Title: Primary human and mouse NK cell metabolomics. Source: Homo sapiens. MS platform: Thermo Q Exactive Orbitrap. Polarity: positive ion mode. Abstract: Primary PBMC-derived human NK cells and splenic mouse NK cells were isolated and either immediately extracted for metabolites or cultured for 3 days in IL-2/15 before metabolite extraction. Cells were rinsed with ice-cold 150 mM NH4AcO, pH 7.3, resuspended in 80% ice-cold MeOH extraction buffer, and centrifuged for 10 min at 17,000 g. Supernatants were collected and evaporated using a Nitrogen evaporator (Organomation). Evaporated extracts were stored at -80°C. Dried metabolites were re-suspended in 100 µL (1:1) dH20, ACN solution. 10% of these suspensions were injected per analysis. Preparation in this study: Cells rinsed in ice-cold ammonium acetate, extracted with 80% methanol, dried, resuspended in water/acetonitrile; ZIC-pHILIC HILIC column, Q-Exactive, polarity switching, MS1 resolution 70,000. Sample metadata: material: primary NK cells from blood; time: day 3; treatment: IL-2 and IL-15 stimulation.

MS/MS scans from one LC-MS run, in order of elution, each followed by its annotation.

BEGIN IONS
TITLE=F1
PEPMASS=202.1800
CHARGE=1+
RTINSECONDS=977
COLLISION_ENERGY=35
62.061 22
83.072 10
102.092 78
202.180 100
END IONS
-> Ion formula C11H24NO2+; adduct and structure open.
Annotated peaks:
  202.180: C11H24NO2+ precursor
  102.092: C5H12NO+
  62.061: C2H8NO+
Candidates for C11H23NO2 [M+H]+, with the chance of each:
  4-Hydroxy-1-(2-hydroxyethyl)-2,2,6,6-tetramethylpiperidine, CC1(C)CC(O)CC(C)(C)N1CCO, p=0.50
  something else, p=0.50

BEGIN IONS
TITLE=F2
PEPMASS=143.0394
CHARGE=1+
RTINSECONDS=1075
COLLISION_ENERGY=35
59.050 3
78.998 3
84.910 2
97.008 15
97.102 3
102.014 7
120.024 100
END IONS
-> No confident match or formula.

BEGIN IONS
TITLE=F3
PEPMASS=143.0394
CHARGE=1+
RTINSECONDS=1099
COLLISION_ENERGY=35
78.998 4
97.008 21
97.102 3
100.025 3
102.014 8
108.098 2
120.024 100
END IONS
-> Unassigned.

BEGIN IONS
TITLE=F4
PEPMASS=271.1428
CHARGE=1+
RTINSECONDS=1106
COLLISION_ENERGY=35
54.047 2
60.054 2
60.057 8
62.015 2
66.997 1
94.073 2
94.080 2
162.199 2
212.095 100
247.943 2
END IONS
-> C16H19N2O2+ fits the precursor and fragments; [M+H]+ of C16H18N2O2. Structure not assigned.

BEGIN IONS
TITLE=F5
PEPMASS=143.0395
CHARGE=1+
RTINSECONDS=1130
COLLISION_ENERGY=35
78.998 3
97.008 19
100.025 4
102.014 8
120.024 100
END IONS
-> No annotation.

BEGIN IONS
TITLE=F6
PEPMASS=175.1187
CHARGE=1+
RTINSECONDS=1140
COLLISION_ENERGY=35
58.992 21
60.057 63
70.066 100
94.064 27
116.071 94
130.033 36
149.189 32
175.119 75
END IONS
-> Likely formula C6H14N4O2 ([M+H]+, ion C6H15N4O2+). Likely class: Carboxylic acids and derivatives.
Annotated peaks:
  175.119: C6H15N4O2+ precursor
  116.071: C5H10NO2+ (CH5N3 lost)
  70.066: C4H8N+
Candidates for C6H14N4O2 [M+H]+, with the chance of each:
  Arginine, NC(N)=NCCCC(N)C(=O)O, p=0.33
  something else, p=0.67

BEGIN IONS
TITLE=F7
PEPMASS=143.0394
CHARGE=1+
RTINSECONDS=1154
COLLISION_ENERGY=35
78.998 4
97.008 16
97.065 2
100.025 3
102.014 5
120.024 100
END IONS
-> Unknown.

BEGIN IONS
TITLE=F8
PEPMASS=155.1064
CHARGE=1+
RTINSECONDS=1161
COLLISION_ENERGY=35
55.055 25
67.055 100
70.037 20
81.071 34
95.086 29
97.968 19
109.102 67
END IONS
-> Likely formula C9H14O2 ([M+H]+, ion C9H15O2+).
Annotated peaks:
  109.102: C8H13+ (CH2O2 lost)
  95.086: C7H11+ (C2H4O2 lost)
  81.071: C6H9+ (C3H6O2 lost)
  67.055: C5H7+ (C4H8O2 lost)
  55.055: C4H7+

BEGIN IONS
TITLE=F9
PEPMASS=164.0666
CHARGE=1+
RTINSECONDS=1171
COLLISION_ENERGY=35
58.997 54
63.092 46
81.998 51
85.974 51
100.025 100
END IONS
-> No annotation.

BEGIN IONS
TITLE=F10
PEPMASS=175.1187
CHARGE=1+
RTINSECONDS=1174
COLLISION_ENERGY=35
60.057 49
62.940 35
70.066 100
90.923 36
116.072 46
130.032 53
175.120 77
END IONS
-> Likely formula C6H14N4O2 ([M+H]+, ion C6H15N4O2+). Likely class: Carboxylic acids and derivatives.
Annotated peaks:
  175.120: C6H15N4O2+ precursor
  116.072: C5H10NO2+ (CH5N3 lost)
  70.066: C4H8N+
Candidates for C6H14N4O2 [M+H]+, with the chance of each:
  Arginine, NC(N)=NCCCC(N)C(=O)O, p=0.32
  something else, p=0.68

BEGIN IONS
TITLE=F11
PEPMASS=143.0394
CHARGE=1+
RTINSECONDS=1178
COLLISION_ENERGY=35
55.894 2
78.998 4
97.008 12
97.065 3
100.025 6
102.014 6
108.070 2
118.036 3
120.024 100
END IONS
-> No confident match or formula.

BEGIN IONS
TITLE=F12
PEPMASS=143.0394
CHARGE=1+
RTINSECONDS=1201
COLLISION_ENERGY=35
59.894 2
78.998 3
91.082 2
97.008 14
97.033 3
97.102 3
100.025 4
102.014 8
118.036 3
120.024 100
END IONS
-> Unassigned.

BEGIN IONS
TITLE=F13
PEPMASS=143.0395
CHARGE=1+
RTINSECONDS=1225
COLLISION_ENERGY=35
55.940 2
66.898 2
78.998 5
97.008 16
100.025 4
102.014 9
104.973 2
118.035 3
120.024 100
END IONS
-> Unknown.

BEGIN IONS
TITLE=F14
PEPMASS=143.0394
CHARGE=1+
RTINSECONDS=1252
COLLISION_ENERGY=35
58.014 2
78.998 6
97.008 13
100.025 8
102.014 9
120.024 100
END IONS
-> Unknown.

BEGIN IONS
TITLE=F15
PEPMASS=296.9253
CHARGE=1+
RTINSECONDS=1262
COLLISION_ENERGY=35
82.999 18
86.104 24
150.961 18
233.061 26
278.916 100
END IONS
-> Not annotated.

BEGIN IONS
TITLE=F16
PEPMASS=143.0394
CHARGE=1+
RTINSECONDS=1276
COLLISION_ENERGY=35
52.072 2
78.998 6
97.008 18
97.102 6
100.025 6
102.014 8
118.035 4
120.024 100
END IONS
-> Unassigned.

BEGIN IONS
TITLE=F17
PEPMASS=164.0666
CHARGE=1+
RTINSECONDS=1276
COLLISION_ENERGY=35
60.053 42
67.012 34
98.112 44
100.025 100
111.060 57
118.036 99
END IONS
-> Unknown.

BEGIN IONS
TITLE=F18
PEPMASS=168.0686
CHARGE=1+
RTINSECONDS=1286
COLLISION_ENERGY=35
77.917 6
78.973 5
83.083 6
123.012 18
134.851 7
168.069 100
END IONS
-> Ion formula C5H14NO3S+; adduct and structure open. May be an in-source fragment.
Annotated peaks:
  168.069: C5H14NO3S+ precursor
  123.012: C3H7O3S+ (C2H7N lost)

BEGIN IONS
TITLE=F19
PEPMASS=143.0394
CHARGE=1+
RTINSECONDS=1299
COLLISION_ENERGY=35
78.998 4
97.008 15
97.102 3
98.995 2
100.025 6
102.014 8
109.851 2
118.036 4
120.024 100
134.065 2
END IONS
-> Not annotated.

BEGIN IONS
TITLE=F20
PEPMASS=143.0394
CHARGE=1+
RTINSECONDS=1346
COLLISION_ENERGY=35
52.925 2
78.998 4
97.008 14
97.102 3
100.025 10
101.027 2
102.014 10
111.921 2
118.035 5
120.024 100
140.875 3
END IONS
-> Unknown.

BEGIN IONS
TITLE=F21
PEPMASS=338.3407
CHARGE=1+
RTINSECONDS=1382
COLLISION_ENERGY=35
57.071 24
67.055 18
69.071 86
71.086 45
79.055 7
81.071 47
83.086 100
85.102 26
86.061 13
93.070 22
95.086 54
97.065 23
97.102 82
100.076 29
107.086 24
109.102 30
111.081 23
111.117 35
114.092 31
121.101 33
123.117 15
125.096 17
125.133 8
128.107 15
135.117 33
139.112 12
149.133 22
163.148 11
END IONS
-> Ion formula C22H44NO+; adduct and structure open. Likely class: Fatty Acyls.
Annotated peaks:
  163.148: C12H19+
  149.133: C11H17+
  139.112: C9H15O+
  135.117: C10H15+
  128.107: C7H14NO+
  125.133: C9H17+
  125.096: C8H13O+
  123.117: C9H15+
  121.101: C9H13+
  114.092: C6H12NO+
  111.117: C8H15+
  111.081: C7H11O+
  109.102: C8H13+
  107.086: C8H11+
  100.076: C5H10NO+
  97.102: C7H13+
  97.065: C6H9O+
  95.086: C7H11+
  93.070: C7H9+
  86.061: C4H8NO+
  85.102: C6H13+
  83.086: C6H11+
  81.071: C6H9+
  79.055: C6H7+
  71.086: C5H11+
  69.071: C5H9+
  67.055: C5H7+
  57.071: C4H9+

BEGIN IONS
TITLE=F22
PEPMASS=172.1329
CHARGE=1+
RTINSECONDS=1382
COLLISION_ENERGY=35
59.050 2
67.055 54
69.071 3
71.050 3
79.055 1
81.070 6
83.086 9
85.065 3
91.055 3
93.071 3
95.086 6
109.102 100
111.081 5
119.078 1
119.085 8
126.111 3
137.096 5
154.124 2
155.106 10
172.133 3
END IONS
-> Ion formula C9H18NO2+; adduct and structure open.
Annotated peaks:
  172.133: C9H18NO2+ precursor
  155.106: C9H15O2+ (NH3 lost)
  137.096: C9H13O+ (H2O + NH3 lost)
  119.085: C9H11+ (2 H2O + NH3 lost)
  111.081: C7H11O+ (C2H7NO lost)
  109.102: C8H13+ (CH5NO2 lost)
  95.086: C7H11+ (C2H7NO2 lost)
  83.086: C6H11+ (C3H7NO2 lost)
  81.070: C6H9+ (C3H9NO2 lost)
  67.055: C5H7+
